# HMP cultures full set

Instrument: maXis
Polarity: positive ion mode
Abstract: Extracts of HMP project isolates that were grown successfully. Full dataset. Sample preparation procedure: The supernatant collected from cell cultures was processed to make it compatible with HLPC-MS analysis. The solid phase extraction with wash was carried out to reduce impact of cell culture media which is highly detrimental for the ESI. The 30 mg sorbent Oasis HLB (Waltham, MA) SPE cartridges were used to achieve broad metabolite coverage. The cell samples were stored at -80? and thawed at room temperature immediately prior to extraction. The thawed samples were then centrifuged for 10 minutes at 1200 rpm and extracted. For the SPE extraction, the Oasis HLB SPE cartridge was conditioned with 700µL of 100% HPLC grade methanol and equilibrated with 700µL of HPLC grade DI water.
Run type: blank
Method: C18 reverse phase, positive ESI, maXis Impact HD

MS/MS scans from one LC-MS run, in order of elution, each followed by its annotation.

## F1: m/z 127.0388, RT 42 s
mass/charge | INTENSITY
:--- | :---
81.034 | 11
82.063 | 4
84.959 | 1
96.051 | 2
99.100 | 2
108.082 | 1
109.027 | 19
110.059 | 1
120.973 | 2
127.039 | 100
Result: Composition C6H7O3+; not identified further.
Annotated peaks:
81.034 = C5H5O+ loss of CH2O2
109.027 = C6H5O2+ loss of H2O
127.039 = C6H7O3+ (precursor)

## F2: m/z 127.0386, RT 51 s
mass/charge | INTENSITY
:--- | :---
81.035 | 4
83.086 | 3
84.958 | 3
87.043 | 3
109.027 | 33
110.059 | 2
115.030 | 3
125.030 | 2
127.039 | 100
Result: Composition C6H7O3+; not identified further.
Annotated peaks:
109.027 = C6H5O2+ loss of H2O
127.039 = C6H7O3+ (precursor)

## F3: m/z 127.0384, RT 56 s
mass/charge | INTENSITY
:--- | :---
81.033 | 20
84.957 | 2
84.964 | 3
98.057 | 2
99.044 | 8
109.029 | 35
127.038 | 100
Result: Composition C6H7O3+; not identified further.
Annotated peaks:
81.033 = C5H5O+ loss of CH2O2
99.044 = C5H7O2+ loss of CO
109.029 = C6H5O2+ loss of H2O
127.038 = C6H7O3+ (precursor)

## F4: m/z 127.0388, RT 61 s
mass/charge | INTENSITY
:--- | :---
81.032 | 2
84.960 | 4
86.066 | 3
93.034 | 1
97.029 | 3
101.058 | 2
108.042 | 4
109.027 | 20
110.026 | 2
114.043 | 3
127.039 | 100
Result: Composition C6H7O3+; not identified further.
Annotated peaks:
81.032 = C5H5O+ loss of CH2O2
97.029 = C5H5O2+ loss of CH2O
109.027 = C6H5O2+ loss of H2O
127.039 = C6H7O3+ (precursor)

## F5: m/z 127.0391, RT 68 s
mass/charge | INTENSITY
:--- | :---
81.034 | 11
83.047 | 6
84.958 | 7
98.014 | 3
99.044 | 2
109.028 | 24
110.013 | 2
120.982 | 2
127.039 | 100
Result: Composition C6H7O3+; not identified further.
Annotated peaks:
81.034 = C5H5O+ loss of CH2O2
99.044 = C5H7O2+ loss of CO
109.028 = C6H5O2+ loss of H2O
127.039 = C6H7O3+ (precursor)

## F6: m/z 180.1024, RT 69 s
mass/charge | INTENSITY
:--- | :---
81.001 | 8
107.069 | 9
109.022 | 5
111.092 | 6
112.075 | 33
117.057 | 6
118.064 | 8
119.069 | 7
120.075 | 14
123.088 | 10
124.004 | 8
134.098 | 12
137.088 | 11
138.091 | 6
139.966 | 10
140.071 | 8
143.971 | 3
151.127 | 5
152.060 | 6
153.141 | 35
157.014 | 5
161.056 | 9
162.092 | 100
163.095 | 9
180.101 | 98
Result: Composition C10H14NO2+; not identified further.
Annotated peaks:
112.075 = C6H10NO+ loss of C4H4O
118.064 = C8H8N+ loss of C2H6O2
138.091 = C8H12NO+ loss of C2H2O
140.071 = C7H10NO2+ loss of C3H4
162.092 = C10H12NO+ loss of H2O
180.101 = C10H14NO2+ (precursor)

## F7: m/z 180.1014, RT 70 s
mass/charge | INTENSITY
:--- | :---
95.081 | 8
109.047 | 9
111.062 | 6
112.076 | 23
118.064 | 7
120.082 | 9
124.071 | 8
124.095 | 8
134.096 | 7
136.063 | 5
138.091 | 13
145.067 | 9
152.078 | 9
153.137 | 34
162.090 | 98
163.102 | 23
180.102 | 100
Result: Likely formula C10H13NO2 ([M+H]+, ion C10H14NO2+).
Annotated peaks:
112.076 = C6H10NO+ loss of C4H4O
118.064 = C8H8N+ loss of C2H6O2
120.082 = C8H10N+ loss of C2H4O2
134.096 = C9H12N+ loss of CH2O2
138.091 = C8H12NO+ loss of C2H2O
162.090 = C10H12NO+ loss of H2O
180.102 = C10H14NO2+ (precursor)

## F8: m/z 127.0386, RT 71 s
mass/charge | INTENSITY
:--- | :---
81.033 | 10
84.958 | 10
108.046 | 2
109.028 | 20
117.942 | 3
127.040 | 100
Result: Composition C6H7O3+; not identified further.
Annotated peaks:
81.033 = C5H5O+ loss of CH2O2
109.028 = C6H5O2+ loss of H2O
127.040 = C6H7O3+ (precursor)

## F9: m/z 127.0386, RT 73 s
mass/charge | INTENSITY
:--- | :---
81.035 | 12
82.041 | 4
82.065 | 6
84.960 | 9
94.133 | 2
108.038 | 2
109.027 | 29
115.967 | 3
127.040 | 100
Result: Composition C6H7O3+; not identified further.
Annotated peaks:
109.027 = C6H5O2+ loss of H2O
127.040 = C6H7O3+ (precursor)

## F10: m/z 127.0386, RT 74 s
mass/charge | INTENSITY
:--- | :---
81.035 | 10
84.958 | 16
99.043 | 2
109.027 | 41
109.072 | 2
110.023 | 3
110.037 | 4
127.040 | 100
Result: Composition C6H7O3+; not identified further.
Annotated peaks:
99.043 = C5H7O2+ loss of CO
109.027 = C6H5O2+ loss of H2O
127.040 = C6H7O3+ (precursor)

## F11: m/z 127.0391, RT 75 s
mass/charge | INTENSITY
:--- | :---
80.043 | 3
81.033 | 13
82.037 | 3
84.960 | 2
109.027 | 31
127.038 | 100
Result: Composition C6H7O3+; not identified further.
Annotated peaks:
81.033 = C5H5O+ loss of CH2O2
109.027 = C6H5O2+ loss of H2O
127.038 = C6H7O3+ (precursor)

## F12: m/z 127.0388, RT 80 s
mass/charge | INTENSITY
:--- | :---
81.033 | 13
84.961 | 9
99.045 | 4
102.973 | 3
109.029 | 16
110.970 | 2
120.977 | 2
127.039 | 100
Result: Composition C6H7O3+; not identified further.
Annotated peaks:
81.033 = C5H5O+ loss of CH2O2
99.045 = C5H7O2+ loss of CO
109.029 = C6H5O2+ loss of H2O
127.039 = C6H7O3+ (precursor)

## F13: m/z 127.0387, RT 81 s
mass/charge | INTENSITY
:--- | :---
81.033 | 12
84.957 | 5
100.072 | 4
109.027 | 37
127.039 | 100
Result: Composition C6H7O3+; not identified further.
Annotated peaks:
81.033 = C5H5O+ loss of CH2O2
109.027 = C6H5O2+ loss of H2O
127.039 = C6H7O3+ (precursor)

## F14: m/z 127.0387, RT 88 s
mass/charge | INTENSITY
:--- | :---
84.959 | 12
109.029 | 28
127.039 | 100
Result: Composition C6H7O3+; not identified further.
Annotated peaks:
109.029 = C6H5O2+ loss of H2O
127.039 = C6H7O3+ (precursor)

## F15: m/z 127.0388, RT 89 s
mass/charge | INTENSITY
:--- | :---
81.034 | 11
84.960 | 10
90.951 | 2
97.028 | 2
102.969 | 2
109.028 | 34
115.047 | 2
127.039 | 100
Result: Composition C6H7O3+; not identified further.
Annotated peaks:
81.034 = C5H5O+ loss of CH2O2
97.028 = C5H5O2+ loss of CH2O
109.028 = C6H5O2+ loss of H2O
127.039 = C6H7O3+ (precursor)

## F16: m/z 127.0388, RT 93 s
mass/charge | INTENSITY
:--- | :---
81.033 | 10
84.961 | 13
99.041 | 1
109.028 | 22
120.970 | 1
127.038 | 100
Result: Composition C6H7O3+; not identified further.
Annotated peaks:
81.033 = C5H5O+ loss of CH2O2
109.028 = C6H5O2+ loss of H2O
127.038 = C6H7O3+ (precursor)

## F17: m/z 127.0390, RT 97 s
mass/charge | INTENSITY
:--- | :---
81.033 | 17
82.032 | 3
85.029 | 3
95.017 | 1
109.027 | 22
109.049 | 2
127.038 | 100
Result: Composition C6H7O3+; not identified further.
Annotated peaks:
81.033 = C5H5O+ loss of CH2O2
109.027 = C6H5O2+ loss of H2O
127.038 = C6H7O3+ (precursor)

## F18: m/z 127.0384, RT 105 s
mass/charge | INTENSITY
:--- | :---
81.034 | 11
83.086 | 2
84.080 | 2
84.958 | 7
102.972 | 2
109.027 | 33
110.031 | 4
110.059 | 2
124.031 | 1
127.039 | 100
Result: Composition C6H7O3+; not identified further.
Annotated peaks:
81.034 = C5H5O+ loss of CH2O2
109.027 = C6H5O2+ loss of H2O
127.039 = C6H7O3+ (precursor)
